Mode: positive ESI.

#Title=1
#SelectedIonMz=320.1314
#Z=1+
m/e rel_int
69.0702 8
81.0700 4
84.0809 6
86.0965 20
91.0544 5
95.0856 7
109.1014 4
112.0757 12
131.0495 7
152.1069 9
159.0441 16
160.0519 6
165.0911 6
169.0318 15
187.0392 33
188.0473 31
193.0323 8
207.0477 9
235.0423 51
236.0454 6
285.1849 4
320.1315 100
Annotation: C17H22NO3S+; most likely C17H21NO3S as [M+H]+. No structure assigned. Elutes at 243 s.
Annotated peaks: 69.0702 = C5H9+; 81.0700 = C6H9+; 84.0809 = C5H10N+; 86.0965 = C5H12N+; 91.0544 = C7H7+; 95.0856 = C7H11+; 109.1014 = C8H13+; 112.0757 = C6H10NO+; 131.0495 = C9H7O+; 152.1069 = C9H14NO+; 159.0441 = C10H7O2+; 160.0519 = C10H8O2+•; 165.0911 = C10H13O2+; 169.0318 = C8H9O2S+; 187.0392 = C11H7O3+; 188.0473 = C11H8O3+•; 193.0323 = C10H9O2S+; 207.0477 = C11H11O2S+; 235.0423 = C12H11O3S+ loss of C5H11N; 320.1315 = precursor

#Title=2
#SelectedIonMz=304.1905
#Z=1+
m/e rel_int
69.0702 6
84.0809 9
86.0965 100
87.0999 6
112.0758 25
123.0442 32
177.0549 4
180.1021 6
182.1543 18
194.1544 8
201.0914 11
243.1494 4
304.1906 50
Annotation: The ion is C18H26NO3+. Elutes at 244 s.
Annotated peaks: 69.0702 = C5H9+; 84.0809 = C5H10N+; 86.0965 = C5H12N+; 112.0758 = C6H10NO+; 123.0442 = C7H7O2+; 177.0549 = C10H9O3+; 180.1021 = C10H14NO2+; 182.1543 = C11H20NO+; 194.1544 = C12H20NO+; 201.0914 = C13H13O2+; 304.1906 = precursor

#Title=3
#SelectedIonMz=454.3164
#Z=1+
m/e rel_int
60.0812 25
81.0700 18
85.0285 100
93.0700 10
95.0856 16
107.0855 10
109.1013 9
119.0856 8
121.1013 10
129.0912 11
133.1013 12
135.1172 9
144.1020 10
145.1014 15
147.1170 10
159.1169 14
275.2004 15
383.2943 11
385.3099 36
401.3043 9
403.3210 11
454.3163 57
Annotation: Level 3: CAR 18:3;O2 | C25H43NO6 | [M+H]+. The places of the oxygens and of any double bond are not determined. Elutes at 254 s.
Annotated peaks: 60.0812 = C3H10N+; 81.0700 = C6H9+; 85.0285 = C4H5O2+; 93.0700 = C7H9+; 95.0856 = C7H11+; 107.0855 = C8H11+; 109.1013 = C8H13+; 119.0856 = C9H11+; 121.1013 = C9H13+; 129.0912 = C7H13O2+; 133.1013 = C10H13+; 135.1172 = C10H15+; 144.1020 = C7H14NO2+; 145.1014 = C11H13+; 147.1170 = C11H15+; 159.1169 = C12H15+; 275.2004 = C18H27O2+; 454.3163 = precursor

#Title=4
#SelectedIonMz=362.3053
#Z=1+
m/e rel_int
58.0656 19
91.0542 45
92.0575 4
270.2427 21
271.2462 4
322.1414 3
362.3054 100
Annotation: The ion is C23H40NO2+. Class: Benzene and substituted derivatives. Elutes at 255 s.
Annotated peaks: 58.0656 = C3H8N+; 91.0542 = C7H7+; 270.2427 = C16H32NO2+ loss of C7H8; 362.3054 = precursor

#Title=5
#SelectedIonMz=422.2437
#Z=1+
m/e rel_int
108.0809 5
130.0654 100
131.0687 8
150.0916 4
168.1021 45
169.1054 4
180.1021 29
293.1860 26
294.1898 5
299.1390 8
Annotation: C25H32N3O3+; most likely C25H31N3O3 as [M+H]+. No structure assigned. Elutes at 256 s.
Annotated peaks: 108.0809 = C7H10N+; 130.0654 = C9H8N+; 150.0916 = C9H12NO+; 168.1021 = C9H14NO2+; 180.1021 = C10H14NO2+; 293.1860 = C16H25N2O3+; 299.1390 = C17H19N2O3+

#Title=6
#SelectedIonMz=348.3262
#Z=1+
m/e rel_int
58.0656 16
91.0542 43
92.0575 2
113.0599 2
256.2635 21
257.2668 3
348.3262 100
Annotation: The ion is C23H42NO+. Class: Benzene and substituted derivatives. Elutes at 260 s.
Annotated peaks: 58.0656 = C3H8N+; 91.0542 = C7H7+; 256.2635 = C16H34NO+ loss of C7H8; 348.3262 = precursor

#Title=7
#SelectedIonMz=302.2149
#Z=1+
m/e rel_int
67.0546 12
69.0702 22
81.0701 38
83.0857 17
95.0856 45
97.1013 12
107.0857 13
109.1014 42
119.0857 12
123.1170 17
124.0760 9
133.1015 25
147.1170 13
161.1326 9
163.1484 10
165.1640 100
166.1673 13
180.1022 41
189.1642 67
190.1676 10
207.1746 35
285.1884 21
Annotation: Tentative composition C16H32NO2S+. Elutes at 263 s.
Annotated peaks: 67.0546 = C5H7+; 69.0702 = C5H9+; 81.0701 = C6H9+; 83.0857 = C6H11+; 95.0856 = C7H11+; 97.1013 = C7H13+; 107.0857 = C8H11+; 109.1014 = C8H13+; 119.0857 = C9H11+; 123.1170 = C9H15+; 124.0760 = C7H10NO+; 133.1015 = C10H13+; 147.1170 = C11H15+; 161.1326 = C12H17+; 163.1484 = C12H19+; 165.1640 = C12H21+; 189.1642 = C14H21+; 207.1746 = C14H23O+ loss of C2H9NOS; 285.1884 = C16H29O2S+ loss of NH3

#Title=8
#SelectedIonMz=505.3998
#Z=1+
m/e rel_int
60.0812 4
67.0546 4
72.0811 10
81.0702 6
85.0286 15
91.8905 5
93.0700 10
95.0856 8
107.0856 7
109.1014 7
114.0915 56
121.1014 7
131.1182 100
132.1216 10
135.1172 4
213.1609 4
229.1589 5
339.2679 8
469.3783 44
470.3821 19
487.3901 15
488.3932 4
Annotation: C30H53N2O4+; most likely C30H52N2O4 as [M+H]+. No structure assigned. Class: Steroids and steroid derivatives. Elutes at 268 s.
Structure candidates for C30H52N2O4 [M+H]+, most likely first: CC(=O)NCCCCNC(=O)CCC(C)C1CCC2C3CCC4CC(O)CCC4(C)C3CC(O)C12C (in silico): 0.17; CC(=O)NCCCCNC(=O)CCC(C)C1CCC2C3CC(O)C4CC(O)CCC4(C)C3CCC12C (in silico): 0.03; other: 0.80
Annotated peaks: 60.0812 = C3H10N+; 67.0546 = C5H7+; 72.0811 = C4H10N+; 81.0702 = C6H9+; 85.0286 = C4H5O2+; 93.0700 = C7H9+; 95.0856 = C7H11+; 107.0856 = C8H11+; 109.1014 = C8H13+; 114.0915 = C6H12NO+; 121.1014 = C9H13+; 131.1182 = C6H15N2O+; 135.1172 = C10H15+; 213.1609 = C11H21N2O2+; 229.1589 = C16H21O+; 469.3783 = C30H49N2O2+ loss of 2 H2O; 487.3901 = C30H51N2O3+ loss of H2O

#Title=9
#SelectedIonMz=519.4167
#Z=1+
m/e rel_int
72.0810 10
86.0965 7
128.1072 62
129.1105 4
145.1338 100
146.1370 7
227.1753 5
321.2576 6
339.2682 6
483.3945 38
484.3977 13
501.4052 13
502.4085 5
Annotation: C31H55N2O4+; most likely C31H54N2O4 as [M+H]+. No structure assigned. Class: Steroids and steroid derivatives. Elutes at 273 s.
Structure candidates for C31H54N2O4 [M+H]+, most likely first: CC(=O)NCCCCCNC(=O)CCC(C)C1CCC2C3CCC4CC(O)CCC4(C)C3CC(O)C12C (in silico): 0.20; CC(=O)NCCCCCNC(=O)CCC(C)C1CCC2C3CC(O)C4CC(O)CCC4(C)C3CCC12C (in silico): 0.04; other: 0.76
Annotated peaks: 72.0810 = C4H10N+; 86.0965 = C5H12N+; 128.1072 = C7H14NO+; 145.1338 = C7H17N2O+; 227.1753 = C12H23N2O2+; 483.3945 = C31H51N2O2+ loss of 2 H2O; 501.4052 = C31H53N2O3+ loss of H2O

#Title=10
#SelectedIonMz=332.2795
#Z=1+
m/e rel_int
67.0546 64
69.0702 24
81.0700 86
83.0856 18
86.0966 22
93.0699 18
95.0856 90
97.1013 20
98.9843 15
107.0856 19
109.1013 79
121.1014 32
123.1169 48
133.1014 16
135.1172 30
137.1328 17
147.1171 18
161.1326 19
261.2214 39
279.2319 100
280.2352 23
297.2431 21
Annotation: The ion is C18H38NO4+. Elutes at 278 s.
Annotated peaks: 67.0546 = C5H7+; 69.0702 = C5H9+; 81.0700 = C6H9+; 83.0856 = C6H11+; 93.0699 = C7H9+; 95.0856 = C7H11+; 97.1013 = C7H13+; 107.0856 = C8H11+; 109.1013 = C8H13+; 121.1014 = C9H13+; 123.1169 = C9H15+; 133.1014 = C10H13+; 135.1172 = C10H15+; 137.1328 = C10H17+; 147.1171 = C11H15+; 161.1326 = C12H17+; 261.2214 = C18H29O+ loss of H9NO3; 279.2319 = C18H31O2+ loss of 2 H2O + NH3; 297.2431 = C18H33O3+ loss of H2O + NH3

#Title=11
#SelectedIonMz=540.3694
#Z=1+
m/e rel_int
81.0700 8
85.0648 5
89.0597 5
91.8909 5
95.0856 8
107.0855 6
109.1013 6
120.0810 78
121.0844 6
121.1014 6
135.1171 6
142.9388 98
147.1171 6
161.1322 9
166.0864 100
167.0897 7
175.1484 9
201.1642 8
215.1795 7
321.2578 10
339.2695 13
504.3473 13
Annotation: C33H50NO5+; most likely C33H49NO5 as [M+H]+. No structure assigned. Class: Steroids and steroid derivatives. Elutes at 279 s.
Annotated peaks: 81.0700 = C6H9+; 85.0648 = C5H9O+; 95.0856 = C7H11+; 107.0855 = C8H11+; 109.1013 = C8H13+; 120.0810 = C8H10N+; 121.1014 = C9H13+; 135.1171 = C10H15+; 147.1171 = C11H15+; 161.1322 = C12H17+; 166.0864 = C9H12NO2+; 175.1484 = C13H19+; 201.1642 = C15H21+; 215.1795 = C16H23+; 321.2578 = C24H33+; 339.2695 = C24H35O+; 504.3473 = C33H46NO3+ loss of 2 H2O

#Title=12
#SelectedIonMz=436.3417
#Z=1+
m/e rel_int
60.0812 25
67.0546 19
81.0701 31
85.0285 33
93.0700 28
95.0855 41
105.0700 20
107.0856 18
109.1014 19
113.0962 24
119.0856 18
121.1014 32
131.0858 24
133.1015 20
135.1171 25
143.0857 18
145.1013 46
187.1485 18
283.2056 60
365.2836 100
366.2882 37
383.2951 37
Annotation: The ion is C26H46NO4+. Class: Steroids and steroid derivatives. Elutes at 281 s.
Annotated peaks: 67.0546 = C5H7+; 81.0701 = C6H9+; 85.0285 = C4H5O2+; 93.0700 = C7H9+; 95.0855 = C7H11+; 105.0700 = C8H9+; 107.0856 = C8H11+; 109.1014 = C8H13+; 113.0962 = C7H13O+; 119.0856 = C9H11+; 121.1014 = C9H13+; 131.0858 = C10H11+; 133.1015 = C10H13+; 135.1171 = C10H15+; 143.0857 = C11H11+; 145.1013 = C11H13+; 187.1485 = C14H19+; 365.2836 = C26H37O+ loss of H9NO3; 383.2951 = C26H39O2+ loss of 2 H2O + NH3

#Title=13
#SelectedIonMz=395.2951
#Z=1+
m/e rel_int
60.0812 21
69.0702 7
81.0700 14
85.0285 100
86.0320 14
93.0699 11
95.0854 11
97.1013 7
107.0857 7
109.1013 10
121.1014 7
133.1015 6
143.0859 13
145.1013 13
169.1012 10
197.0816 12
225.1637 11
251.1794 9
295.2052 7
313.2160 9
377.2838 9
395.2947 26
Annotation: Tentative composition C27H39O2+. Elutes at 285 s.
Annotated peaks: 69.0702 = C5H9+; 81.0700 = C6H9+; 85.0285 = C4H5O2+; 93.0699 = C7H9+; 95.0854 = C7H11+; 97.1013 = C7H13+; 107.0857 = C8H11+; 109.1013 = C8H13+; 121.1014 = C9H13+; 133.1015 = C10H13+; 143.0859 = C11H11+; 145.1013 = C11H13+; 169.1012 = C13H13+; 225.1637 = C17H21+; 251.1794 = C19H23+; 295.2052 = C21H27O+; 313.2160 = C21H29O2+ loss of C6H10; 377.2838 = C27H37O+ loss of H2O; 395.2947 = precursor

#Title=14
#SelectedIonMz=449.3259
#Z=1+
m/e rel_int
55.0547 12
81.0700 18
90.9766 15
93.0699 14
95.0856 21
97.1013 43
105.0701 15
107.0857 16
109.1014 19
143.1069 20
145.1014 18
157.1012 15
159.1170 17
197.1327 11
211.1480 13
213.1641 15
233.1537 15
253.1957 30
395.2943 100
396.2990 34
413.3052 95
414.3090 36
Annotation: The ion is C27H45O5+. Class: Steroids and steroid derivatives. Elutes at 285 s.
Annotated peaks: 55.0547 = C4H7+; 81.0700 = C6H9+; 93.0699 = C7H9+; 95.0856 = C7H11+; 97.1013 = C7H13+; 105.0701 = C8H9+; 107.0857 = C8H11+; 109.1014 = C8H13+; 143.1069 = C8H15O2+; 145.1014 = C11H13+; 157.1012 = C12H13+; 159.1170 = C12H15+; 197.1327 = C15H17+; 211.1480 = C16H19+; 213.1641 = C16H21+; 233.1537 = C15H21O2+; 395.2943 = C27H39O2+ loss of 3 H2O; 413.3052 = C27H41O3+ loss of 2 H2O

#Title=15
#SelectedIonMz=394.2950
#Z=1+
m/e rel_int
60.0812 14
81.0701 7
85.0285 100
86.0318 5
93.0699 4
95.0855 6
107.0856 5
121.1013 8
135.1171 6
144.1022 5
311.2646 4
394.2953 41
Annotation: The ion is C23H40NO4+. Class: Fatty Acyls. Elutes at 286 s.
Annotated peaks: 60.0812 = C3H10N+; 81.0701 = C6H9+; 85.0285 = C4H5O2+; 93.0699 = C7H9+; 95.0855 = C7H11+; 107.0856 = C8H11+; 121.1013 = C9H13+; 135.1171 = C10H15+; 144.1022 = C7H14NO2+; 394.2953 = precursor

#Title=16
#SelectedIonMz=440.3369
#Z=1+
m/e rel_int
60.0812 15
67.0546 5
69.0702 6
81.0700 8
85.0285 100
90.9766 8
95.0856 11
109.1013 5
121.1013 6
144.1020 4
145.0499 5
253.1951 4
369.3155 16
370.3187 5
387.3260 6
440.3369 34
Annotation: Level 3: CAR 18:2;O | C25H45NO5 | [M+H]+. The places of the oxygens and of any double bond are not determined. Elutes at 289 s.
Annotated peaks: 60.0812 = C3H10N+; 67.0546 = C5H7+; 69.0702 = C5H9+; 81.0700 = C6H9+; 85.0285 = C4H5O2+; 95.0856 = C7H11+; 109.1013 = C8H13+; 121.1013 = C9H13+; 144.1020 = C7H14NO2+; 145.0499 = C6H9O4+; 440.3369 = precursor

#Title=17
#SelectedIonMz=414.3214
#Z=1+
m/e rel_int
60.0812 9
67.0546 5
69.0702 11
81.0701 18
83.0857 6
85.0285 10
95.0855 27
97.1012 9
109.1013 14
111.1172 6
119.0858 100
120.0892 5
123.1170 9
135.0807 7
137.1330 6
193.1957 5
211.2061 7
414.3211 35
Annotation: The ion is C23H44NO5+. Elutes at 290 s.
Annotated peaks: 60.0812 = C3H10N+; 67.0546 = C5H7+; 69.0702 = C5H9+; 81.0701 = C6H9+; 83.0857 = C6H11+; 85.0285 = C4H5O2+; 95.0855 = C7H11+; 97.1012 = C7H13+; 109.1013 = C8H13+; 111.1172 = C8H15+; 119.0858 = C9H11+; 123.1170 = C9H15+; 135.0807 = C9H11O+; 137.1330 = C10H17+; 193.1957 = C14H25+; 211.2061 = C14H27O+; 414.3211 = precursor

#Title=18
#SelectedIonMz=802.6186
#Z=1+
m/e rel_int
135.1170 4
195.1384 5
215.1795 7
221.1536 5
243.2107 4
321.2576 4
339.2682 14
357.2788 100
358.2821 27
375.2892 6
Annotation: The ion is C48H84NO8+. Another ion of the same compound would help confirm this. Elutes at 297 s.
Annotated peaks: 135.1170 = C10H15+; 195.1384 = C12H19O2+; 215.1795 = C16H23+; 221.1536 = C14H21O2+; 243.2107 = C18H27+; 321.2576 = C24H33+; 339.2682 = C24H35O+; 357.2788 = C24H37O2+; 375.2892 = C24H39O3+

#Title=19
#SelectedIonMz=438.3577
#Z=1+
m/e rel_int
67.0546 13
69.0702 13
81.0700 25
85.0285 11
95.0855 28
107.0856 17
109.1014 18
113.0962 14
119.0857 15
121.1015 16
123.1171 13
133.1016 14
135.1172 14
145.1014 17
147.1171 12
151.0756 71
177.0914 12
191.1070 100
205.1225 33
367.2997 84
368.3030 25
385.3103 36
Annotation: Tentative composition C26H48NO4+. Elutes at 299 s.
Annotated peaks: 67.0546 = C5H7+; 69.0702 = C5H9+; 81.0700 = C6H9+; 85.0285 = C4H5O2+; 95.0855 = C7H11+; 107.0856 = C8H11+; 109.1014 = C8H13+; 113.0962 = C7H13O+; 119.0857 = C9H11+; 121.1015 = C9H13+; 123.1171 = C9H15+; 133.1016 = C10H13+; 135.1172 = C10H15+; 145.1014 = C11H13+; 147.1171 = C11H15+; 151.0756 = C9H11O2+; 177.0914 = C11H13O2+; 191.1070 = C12H15O2+; 205.1225 = C13H17O2+; 367.2997 = C26H39O+ loss of H9NO3; 385.3103 = C26H41O2+ loss of 2 H2O + NH3

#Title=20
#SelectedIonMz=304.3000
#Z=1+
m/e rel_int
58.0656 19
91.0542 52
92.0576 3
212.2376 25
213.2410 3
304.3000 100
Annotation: The ion is C21H38N+. Class: Benzene and substituted derivatives. Elutes at 304 s.
Annotated peaks: 58.0656 = C3H8N+; 91.0542 = C7H7+; 212.2376 = C14H30N+ loss of C7H8; 304.3000 = precursor

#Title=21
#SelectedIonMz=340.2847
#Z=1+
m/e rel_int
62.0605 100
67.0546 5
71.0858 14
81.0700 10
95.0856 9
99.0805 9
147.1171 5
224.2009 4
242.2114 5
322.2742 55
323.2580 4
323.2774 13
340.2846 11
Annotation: The ion is C20H38NO3+. Class: Organonitrogen compounds. Elutes at 304 s.
Annotated peaks: 62.0605 = C2H8NO+; 67.0546 = C5H7+; 71.0858 = C5H11+; 81.0700 = C6H9+; 95.0856 = C7H11+; 99.0805 = C6H11O+; 147.1171 = C11H15+; 224.2009 = C14H26NO+; 242.2114 = C14H28NO2+ loss of C6H10O; 322.2742 = C20H36NO2+ loss of H2O; 323.2580 = C20H35O3+ loss of NH3; 340.2846 = precursor

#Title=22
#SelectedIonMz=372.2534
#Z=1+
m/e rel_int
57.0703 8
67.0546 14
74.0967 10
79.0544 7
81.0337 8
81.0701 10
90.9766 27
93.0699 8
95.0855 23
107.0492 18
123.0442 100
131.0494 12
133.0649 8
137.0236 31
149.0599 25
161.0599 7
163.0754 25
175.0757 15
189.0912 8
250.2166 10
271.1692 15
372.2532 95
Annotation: C23H34NO3+; most likely C23H33NO3 as [M+H]+. No structure assigned. Class: Phenols. Elutes at 312 s.
Structure candidates for C23H33NO3 [M+H]+, most likely first: CC(C)CNC(=O)C=CC=CCCCCCCC=Cc1ccc(O)c(O)c1 (in silico): 0.18; CC(C)CNC(=O)C=CCCCCCCCC=Cc1ccc2c(c1)OCO2: 0.03; other: 0.79
Annotated peaks: 57.0703 = C4H9+; 67.0546 = C5H7+; 74.0967 = C4H12N+; 79.0544 = C6H7+; 81.0337 = C5H5O+; 81.0701 = C6H9+; 93.0699 = C7H9+; 95.0855 = C7H11+; 107.0492 = C7H7O+; 123.0442 = C7H7O2+; 131.0494 = C9H7O+; 133.0649 = C9H9O+; 137.0236 = C7H5O3+; 149.0599 = C9H9O2+; 161.0599 = C10H9O2+; 163.0754 = C10H11O2+; 175.0757 = C11H11O2+; 189.0912 = C12H13O2+; 250.2166 = C16H28NO+; 271.1692 = C18H23O2+; 372.2532 = precursor

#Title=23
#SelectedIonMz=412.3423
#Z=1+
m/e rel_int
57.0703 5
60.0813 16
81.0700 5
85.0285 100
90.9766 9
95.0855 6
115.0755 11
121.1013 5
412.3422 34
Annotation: The ion is C24H46NO4+. Class: Fatty Acyls. Elutes at 319 s.
Annotated peaks: 57.0703 = C4H9+; 60.0813 = C3H10N+; 81.0700 = C6H9+; 85.0285 = C4H5O2+; 95.0855 = C7H11+; 115.0755 = C6H11O2+; 121.1013 = C9H13+; 412.3422 = precursor

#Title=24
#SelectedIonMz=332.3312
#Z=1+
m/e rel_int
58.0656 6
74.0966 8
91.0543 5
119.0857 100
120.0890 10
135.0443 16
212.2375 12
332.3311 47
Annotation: The ion is C23H42N+. Class: Benzene and substituted derivatives. Elutes at 323 s.
Annotated peaks: 58.0656 = C3H8N+; 74.0966 = C4H12N+; 91.0543 = C7H7+; 119.0857 = C9H11+; 212.2375 = C14H30N+; 332.3311 = precursor

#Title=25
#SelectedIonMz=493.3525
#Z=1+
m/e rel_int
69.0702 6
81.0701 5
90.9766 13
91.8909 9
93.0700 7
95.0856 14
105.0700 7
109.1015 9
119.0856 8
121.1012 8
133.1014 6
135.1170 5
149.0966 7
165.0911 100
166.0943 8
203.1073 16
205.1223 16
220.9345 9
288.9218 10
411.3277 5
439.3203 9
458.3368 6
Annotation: C29H49O6+; most likely C29H48O6 as [M+H]+. No structure assigned. Class: Prenol lipids. Elutes at 324 s.
Annotated peaks: 69.0702 = C5H9+; 81.0701 = C6H9+; 93.0700 = C7H9+; 95.0856 = C7H11+; 105.0700 = C8H9+; 109.1015 = C8H13+; 119.0856 = C9H11+; 121.1012 = C9H13+; 133.1014 = C10H13+; 135.1170 = C10H15+; 149.0966 = C10H13O+; 165.0911 = C10H13O2+; 203.1073 = C13H15O2+; 205.1223 = C13H17O2+; 411.3277 = C28H43O2+ loss of CH6O4; 439.3203 = C29H43O3+ loss of 3 H2O

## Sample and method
Organism or sample type: Homo sapiens
MS platform: Q Exactive
Preparation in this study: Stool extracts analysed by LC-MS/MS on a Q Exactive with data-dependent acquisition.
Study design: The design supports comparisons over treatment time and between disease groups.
Sample: clinical group: ulcerative colitis; time: week 2; material: feces
Data set: Untargeted Metabolomics Samples UCSD
Keywords: untargeted metabolomics, LCMS
